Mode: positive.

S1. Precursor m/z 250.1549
114.0664 , 439 "C4H8N3O+"
126.0662 , 724 "C5H8N3O+"
138.0663 , 1351 "C6H8N3O+"
139.0742 , 854 "C6H9N3O+•"
152.1437 , 637 "C10H18N+"
177.0912 , 560 "C11H13O2+"
194.1173 , 471 "C11H16NO2+"
208.1331 , 925 "C12H18NO2+"
222.1602 , 1580 "C12H20N3O+"
250.1552 , 10000 "precursor"
Annotation?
C13H20N3O2+; most likely C13H19N3O2 as [M+H]+. No structure assigned. (p = 0.84). Retention 183 s.

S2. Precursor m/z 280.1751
55.0547 , 685 "C4H7+"
83.0857 , 1238 "C6H11+"
97.1012 , 4646 "C7H13+"
107.0856 , 1200 "C8H11+"
125.0962 , 7363 "C8H13O+"
171.1017 , 1614 "C9H15O3+"
189.1122 , 8145 "C9H17O4+"
227.1280 , 10000 "C12H19O4+"
245.1384 , 9233 "C12H21O5+"
246.1415 , 586
What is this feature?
C12H26NO6+; most likely C12H22O6 as [M+NH4]+. No structure assigned. (p = 1.00). Retention 179 s.

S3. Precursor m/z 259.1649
137.0958 , 493 "C9H13O+"
154.1227 , 3604 "C9H16NO+"
172.1333 , 916 "C9H18NO2+"
180.1387 , 1277 "C11H18NO+"
198.1495 , 610 "C11H20NO2+"
199.1326 , 683 "C11H19O3+"
223.1443 , 10000 "C12H19N2O2+"
224.1485 , 464
241.1549 , 3804 "C12H21N2O3+"
259.1654 , 865 "precursor"
Best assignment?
C12H23N2O4+; most likely C12H22N2O4 as [M+H]+. No structure assigned. (p = 0.91). Retention 183 s.

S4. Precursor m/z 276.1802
69.0702 , 2415 "C5H9+"
81.0700 , 3674 "C6H9+"
93.0699 , 2216 "C7H9+"
95.0856 , 1760 "C7H11+"
97.1013 , 2065 "C7H13+"
121.1013 , 8403 "C9H13+"
139.1118 , 9653 "C9H15O+"
203.1278 , 10000 "C10H19O4+"
241.1453 , 9546
259.1536 , 7886 "C13H23O5+"
Identity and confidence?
C13H26NO5+; most likely C13H22O5 as [M+NH4]+. No structure assigned. (p = 0.92). Retention 209 s.
Candidates for C13H22O5 [M+NH4]+, with the chance of each: 10-(oxiran-2-ylmethoxy)-10-oxodecanoic acid, O=C(O)CCCCCCCCC(=O)OCC1CO1: 0.45 | O=C1CCCCCCCCC(=O)OCC(O)CO1 (in silico): 0.05 | none of these: 0.50

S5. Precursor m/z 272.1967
90.0551 , 335 "C3H8NO2+"
113.0710 , 299 "C5H9N2O+"
114.1278 , 833 "C7H16N+"
132.0772 , 163 "C4H10N3O2+"
141.0658 , 1470 "C6H9N2O2+"
183.1495 , 162 "C10H19N2O+"
237.1594 , 149 "C13H21N2O2+"
254.1864 , 3386 "C13H24N3O2+"
255.1914 , 233
272.1967 , 10000 "precursor"
What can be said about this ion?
Ion formula probably C13H26N3O3+. (p = 0.80). Retention 203 s.

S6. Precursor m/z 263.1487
55.0547 , 1713 "C4H7+"
67.0546 , 1036 "C5H7+"
83.0857 , 2297 "C6H11+"
97.1012 , 8135 "C7H13+"
107.0856 , 2104 "C8H11+"
125.0962 , 10000 "C8H13O+"
171.1017 , 1552 "C9H15O3+"
189.1122 , 8257 "C9H17O4+"
227.1280 , 7661 "C12H19O4+"
245.1384 , 5444 "C12H21O5+"
Identity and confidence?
[M+H]+ of C12H22O6. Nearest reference: MG 9:1;O2; the fit is partial. Retention 179 s.

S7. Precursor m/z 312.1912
84.9599 , 357
85.0649 , 3572 "C5H9O+"
107.0854 , 1000 "C8H11+"
114.0662 , 2129 "C4H8N3O+"
149.0961 , 1023 "C10H13O+"
198.1488 , 784 "C11H20NO2+"
248.8997 , 874
280.1654 , 3489 "C14H22N3O3+"
294.1813 , 1003 "C15H24N3O3+"
312.1914 , 10000 "precursor"
Annotation?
Ion formula probably C15H26N3O4+. (p = 0.55). Retention 179 s.

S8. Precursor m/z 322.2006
93.0699 , 431 "C7H9+"
121.1009 , 2542 "C9H13+"
125.0963 , 499 "C8H13O+"
149.0965 , 1268 "C10H13O+"
167.1072 , 1587 "C10H15O2+"
245.0695 , 586
259.0457 , 1873
304.1532 , 1541
304.1907 , 5601 "C18H26NO3+"
322.2020 , 10000 "precursor"
What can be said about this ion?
The ion is C18H28NO4+. (p = 0.96). Retention 191 s.

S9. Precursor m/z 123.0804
56.9653 , 2629
70.0128 , 1351
79.0181 , 10000 "C5H3O+"
88.0232 , 5474
Best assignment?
C8H11O+; most likely C8H10O as [M+H]+. No structure assigned. (p = 0.97). Retention 200 s.

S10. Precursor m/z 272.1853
62.0605 , 3540 "C2H8NO+"
81.0701 , 1228 "C6H9+"
84.9598 , 1159
149.0600 , 2084 "C9H9O2+"
168.1384 , 1165 "C10H18NO+"
192.9111 , 1433
236.1643 , 6133 "C14H22NO2+"
237.1608 , 1843
254.1749 , 10000 "C14H24NO3+"
255.1741 , 1136
What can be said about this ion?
C14H26NO4+; most likely C14H25NO4 as [M+H]+. No structure assigned. (p = 0.90). Retention 216 s.

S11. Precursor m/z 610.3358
86.0965 , 1952 "C5H12N+"
104.1070 , 7798 "C5H14NO+"
184.0734 , 10000 "C5H15NO4P+"
592.3278 , 426 "C28H51NO10P+"
What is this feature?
C28H53NO11P+; most likely C28H52NO11P as [M+H]+. No structure assigned. (p = 0.92). Retention 212 s.
Candidates for C28H52NO11P [M+H]+, with the chance of each: CCCCCC(O)C=CC1OC(O)CC(O)C1CC=CCCCC(=O)OC(CO)COP(=O)([O-])OCC[N+](C)(C)C (in silico): 0.20 | none of these: 0.80

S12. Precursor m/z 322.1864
79.0545 , 1547 "C6H7+"
107.0858 , 2194 "C8H11+"
121.1012 , 10000 "C9H13+"
131.0854 , 3423 "C10H11+"
149.0963 , 5107 "C10H13O+"
167.1067 , 9702 "C10H15O2+"
185.1177 , 1949 "C10H17O3+"
195.1018 , 2285 "C11H15O3+"
287.1477 , 3589 "C14H23O6+"
304.1641 , 4185
Which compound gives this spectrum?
C14H28NO7+; most likely C14H24O7 as [M+NH4]+. No structure assigned. (p = 0.97). Retention 200 s.

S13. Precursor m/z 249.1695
69.0702 , 2196 "C5H9+"
81.0701 , 2671 "C6H9+"
93.0699 , 1897 "C7H9+"
95.0856 , 1213 "C7H11+"
97.0648 , 1312 "C6H9O+"
97.1012 , 1375 "C7H13+"
121.1012 , 4009 "C9H13+"
139.1118 , 10000 "C9H15O+"
157.1225 , 1669 "C9H17O2+"
213.1486 , 8486 "C12H21O3+"
Identity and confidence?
C12H25O5+; most likely C12H24O5 as [M+H]+. No structure assigned. (p = 0.95). Retention 201 s.

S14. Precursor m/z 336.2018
121.1012 , 4260 "C9H13+"
135.1167 , 2637 "C10H15+"
145.1013 , 2812 "C11H13+"
163.1118 , 5542 "C11H15O+"
173.0964 , 2278 "C12H13O+"
227.1278 , 2622 "C12H19O4+"
245.1383 , 6250 "C12H21O5+"
265.1433 , 2661 "C15H21O4+"
283.1537 , 6953 "C15H23O5+"
301.1643 , 10000 "C15H25O6+"
What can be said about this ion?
C15H30NO7+; most likely C15H26O7 as [M+NH4]+. No structure assigned. (p = 0.98). Retention 191 s.

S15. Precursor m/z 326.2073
114.0662 , 1959 "C4H8N3O+"
140.0454 , 437 "C5H6N3O2+"
152.0819 , 250 "C7H10N3O+"
264.1704 , 549 "C14H22N3O2+"
280.2014 , 215
290.1858 , 335 "C16H24N3O2+"
308.1963 , 5708 "C16H26N3O3+"
309.1992 , 510
326.2071 , 10000 "precursor"
What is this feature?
Ion formula probably C16H28N3O4+. (p = 0.75). Retention 182 s.

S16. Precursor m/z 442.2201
60.0812 , 424 "C3H10N+"
86.0965 , 1639 "C5H12N+"
104.1070 , 8833 "C5H14NO+"
124.9997 , 471 "C2H6O4P+"
184.0734 , 10000 "C5H15NO4P+"
424.2095 , 437 "C18H35NO8P+"
442.2197 , 1431 "precursor"
Annotation?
C18H37NO9P+; most likely C18H36NO9P as [M+H]+. No structure assigned. (p = 0.91). Retention 181 s.

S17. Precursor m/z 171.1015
55.0547 , 8730 "C4H7+"
67.0546 , 1418 "C5H7+"
69.0338 , 921 "C4H5O+"
69.0702 , 1490 "C5H9+"
79.0544 , 1863 "C6H7+"
81.0701 , 1798 "C6H9+"
83.0857 , 5918 "C6H11+"
97.1012 , 10000 "C7H13+"
107.0855 , 2191 "C8H11+"
125.0961 , 2759 "C8H13O+"
Identity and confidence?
The ion is C9H15O3+. (p = 1.00). Retention 192 s.

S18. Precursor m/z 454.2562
60.0812 , 343
86.0965 , 863 "C5H12N+"
104.1070 , 10000 "C5H14NO+"
125.0002 , 306
184.0734 , 2126 "C5H15NO4P+"
293.2113 , 391
454.2523 , 1027 "precursor"
Best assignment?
C20H41NO8P+; most likely C20H40NO8P as [M+H]+. No structure assigned. Class: Glycerophospholipids. (p = 0.93). Retention 220 s.

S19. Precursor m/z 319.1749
107.0490 , 3472 "C7H7O+"
121.1013 , 7056 "C9H13+"
135.1170 , 5127 "C10H15+"
139.1118 , 3398 "C9H15O+"
145.1013 , 5015 "C11H13+"
163.1117 , 6582 "C11H15O+"
227.1286 , 3875 "C12H19O4+"
245.1384 , 10000 "C12H21O5+"
283.1535 , 4661 "C15H23O5+"
301.1642 , 6865 "C15H25O6+"
Best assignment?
C15H27O7+; most likely C15H26O7 as [M+H]+. No structure assigned. (p = 0.99). Retention 189 s.

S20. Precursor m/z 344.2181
90.0550 , 328 "C3H8NO2+"
113.0708 , 433 "C5H9N2O+"
141.0659 , 1855 "C6H9N2O2+"
168.1384 , 399 "C10H18NO+"
186.1490 , 458 "C10H20NO2+"
294.1806 , 582 "C15H24N3O3+"
308.1964 , 674 "C16H26N3O3+"
312.1913 , 3589 "C15H26N3O4+"
326.2071 , 2937 "C16H28N3O4+"
344.2183 , 10000 "precursor"
What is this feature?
Ion formula probably C16H30N3O5+. (p = 0.73). Retention 186 s.

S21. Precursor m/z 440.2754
86.0966 , 1074 "C5H12N+"
104.1069 , 2788 "C5H14NO+"
114.0664 , 3022
140.0456 , 1339
184.0735 , 2402 "C5H15NO4P+"
250.1563 , 881 "C11H25NO3P+"
268.1661 , 1077 "C11H27NO4P+"
422.2666 , 3357 "C20H41NO6P+"
423.2694 , 401
440.2768 , 10000 "precursor"
Which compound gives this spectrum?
[M+H]+ of LPC 12:0, C20H42NO7P (rule-based lipid annotation). Branching and the place of the chain on the backbone are not determined. Retention 213 s.

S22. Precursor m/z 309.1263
59.0609 , 944 "C2H7N2+"
91.0542 , 1175 "C7H7+"
100.0394 , 1815 "C4H6NO2+"
128.0529 , 7920 "C6H10NS+"
136.0758 , 1669 "C8H10NO+"
146.0637 , 987 "C6H12NOS+"
174.0585 , 10000 "C7H12NO2S+"
177.1024 , 1610 "C10H13N2O+"
263.1211 , 1570 "C14H19N2OS+"
309.1266 , 5127 "precursor"
What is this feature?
The ion is C15H21N2O3S+. (p = 1.00). Retention 178 s.

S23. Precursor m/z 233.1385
91.0543 , 2043 "C7H7+"
107.0858 , 1027 "C8H11+"
109.1012 , 3164 "C8H13+"
133.1012 , 10000 "C10H13+"
151.1118 , 7314 "C10H15O+"
161.0961 , 2234 "C11H13O+"
169.1225 , 1281 "C10H17O2+"
179.1068 , 2261 "C11H15O2+"
197.1173 , 1097 "C11H17O3+"
215.1279 , 3730 "C11H19O4+"
Identity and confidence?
Level 3: related to the [M+H]+ ion of Hydroxysebacic acid, O=C(O)CCCCCCC(O)CC(=O)O, with +CH2 (+14.0157 Da). Ion C11H21O5+, neutral C11H20O5. Suggests one more CH2 (methylated form or homolog). The link is tentative. Retention 190 s.

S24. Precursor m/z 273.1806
168.1384 , 4890 "C10H18NO+"
186.1489 , 842 "C10H20NO2+"
194.1540 , 1464 "C12H20NO+"
212.1646 , 496 "C12H22NO2+"
237.1599 , 10000 "C13H21N2O2+"
238.1633 , 711
255.1702 , 3333 "C13H23N2O3+"
273.1798 , 477 "precursor"
What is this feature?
C13H25N2O4+; most likely C13H24N2O4 as [M+H]+. No structure assigned. (p = 0.87). Retention 205 s.

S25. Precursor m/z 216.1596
62.0605 , 2469 "C2H8NO+"
93.0698 , 948 "C7H9+"
95.0856 , 4309 "C7H11+"
109.1012 , 1770 "C8H13+"
119.0855 , 1854 "C9H11+"
133.1014 , 783 "C10H13+"
137.0960 , 2512 "C9H13O+"
155.1068 , 10000 "C9H15O2+"
175.0283 , 908
198.1487 , 1665 "C11H20NO2+"
What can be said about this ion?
Ion formula probably C11H22NO3+. (p = 0.81). Retention 196 s.

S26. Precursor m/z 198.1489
84.0446 , 609 "C4H6NO+"
106.9920 , 277
125.0024 , 682
138.0915 , 603 "C8H12NO+"
154.1229 , 1278 "C9H16NO+"
158.0030 , 303
175.0275 , 654
176.0138 , 359
180.1384 , 3867 "C11H18NO+"
198.1489 , 10000 "precursor"
Identity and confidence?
The ion is C11H20NO2+. (p = 1.00). Retention 202 s.

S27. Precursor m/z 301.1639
111.0441 , 7900 "C6H7O2+"
135.1169 , 3291 "C10H15+"
145.1013 , 2429 "C11H13+"
153.1275 , 5361 "C10H17O+"
163.1119 , 9087 "C11H15O+"
173.0962 , 2340 "C12H13O+"
181.1223 , 10000 "C11H17O2+"
191.1067 , 9180 "C12H15O2+"
227.1281 , 8623 "C12H19O4+"
301.1641 , 4517 "precursor"
What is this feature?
Ion formula probably C15H25O6+. (p = 0.88). Retention 199 s.

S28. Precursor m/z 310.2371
68.0498 , 267 "C4H6N+"
92.0495 , 251 "C6H6N+"
108.0444 , 534 "C6H6NO+"
138.1278 , 1111 "C9H16N+"
156.0115 , 985
156.0769 , 1207
245.1035 , 271
292.2268 , 5005 "C18H30NO2+"
293.2306 , 486
310.2372 , 10000 "precursor"
Best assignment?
Ion formula probably C18H32NO3+. This ion alone may not settle the call. (p = 0.89). Retention 225 s.

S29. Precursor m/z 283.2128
70.0655 , 10000 "C4H8N+"
74.0715 , 403
82.0653 , 406 "C5H8N+"
84.0810 , 602 "C5H10N+"
112.0870 , 6313 "C5H10N3+"
283.2125 , 1616 "precursor"
What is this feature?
Ion C14H27N4O2+; neutral C14H26N4O2, RDBE 4; structure open. Retention 176 s.

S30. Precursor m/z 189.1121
55.0547 , 2661 "C4H7+"
67.0546 , 841 "C5H7+"
69.0338 , 759 "C4H5O+"
81.0700 , 895 "C6H9+"
83.0857 , 2976 "C6H11+"
97.1012 , 10000 "C7H13+"
107.0856 , 2240 "C8H11+"
110.0965 , 870
125.0962 , 9814 "C8H13O+"
189.1122 , 3579 "precursor"
Which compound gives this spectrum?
C9H17O4+; most likely C9H16O4 as [M+H]+. No structure assigned. (p = 0.98). Retention 194 s.
Candidates for C9H16O4 [M+H]+, with the chance of each: Azelaic acid, O=C(O)CCCCCCCC(=O)O: 0.26 | 3-ethylheptanedioic acid, CCC(CCCC(=O)O)CC(=O)O: 0.03 | 3,4-dimethylheptanedioic acid, CC(CCC(=O)O)C(C)CC(=O)O: 0.03 | none of these: 0.68
